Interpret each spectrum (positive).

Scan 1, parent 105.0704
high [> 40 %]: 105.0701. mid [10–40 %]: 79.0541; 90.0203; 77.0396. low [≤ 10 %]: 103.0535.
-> Composition C8H9+; not identified further. RT = 72 s.
Peak assignments: 105.0701: C8H9+ precursor; 79.0541: C6H7+ (C2H2 lost); 77.0396: C6H5+ (C2H4 lost)
Ranked candidates for C8H10O [M+H-H2O]+: 1-Phenylethanol, CC(O)c1ccccc1: 0.30; 1-ethenylcyclohexa-2,4-dien-1-ol, C=CC1(O)C=CC=CC1: 0.08; 3-methylbenzyl alcohol, Cc1cccc(CO)c1: 0.07; 2-Methylbenzyl alcohol, Cc1ccccc1CO: 0.06; 4-Methylbenzyl alcohol, Cc1ccc(CO)cc1: 0.05; none of these: 0.44

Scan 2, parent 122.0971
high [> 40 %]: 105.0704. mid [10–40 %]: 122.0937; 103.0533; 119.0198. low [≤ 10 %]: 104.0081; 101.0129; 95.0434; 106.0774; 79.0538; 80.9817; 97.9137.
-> Composition C8H12N+; not identified further. Class: Benzene and substituted derivatives. RT = 332 s.
Peak assignments: 105.0704: C8H9+ (NH3 lost); 79.0538: C6H7+ (C2H5N lost)

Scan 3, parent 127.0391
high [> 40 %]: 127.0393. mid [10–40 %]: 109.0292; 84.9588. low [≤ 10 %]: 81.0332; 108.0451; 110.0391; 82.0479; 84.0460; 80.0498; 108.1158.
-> Composition C6H7O3+; not identified further. RT = 97 s.
Peak assignments: 127.0393: C6H7O3+ precursor; 109.0292: C6H5O2+ (H2O lost); 81.0332: C5H5O+ (CH2O2 lost)

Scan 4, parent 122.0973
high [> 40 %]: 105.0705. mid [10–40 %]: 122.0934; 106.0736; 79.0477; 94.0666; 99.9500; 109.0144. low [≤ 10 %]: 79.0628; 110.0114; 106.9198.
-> Composition C8H12N+; not identified further. Class: Benzene and substituted derivatives. RT = 38 s.
Peak assignments: 105.0705: C8H9+ (NH3 lost)

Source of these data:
Study organism: Homo sapiens
Mass spectrometer: maXis
Preparation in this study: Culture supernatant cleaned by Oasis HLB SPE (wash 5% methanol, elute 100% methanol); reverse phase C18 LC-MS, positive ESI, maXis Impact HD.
Medium: brain heart infusion broth
Setting: aerobic
Method: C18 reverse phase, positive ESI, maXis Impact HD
Strain: Lactobacillus crispatus EX533959VC06
Extract: SPE, 100% methanol elution
Material: culture supernatant
Study: HMP cultures full set
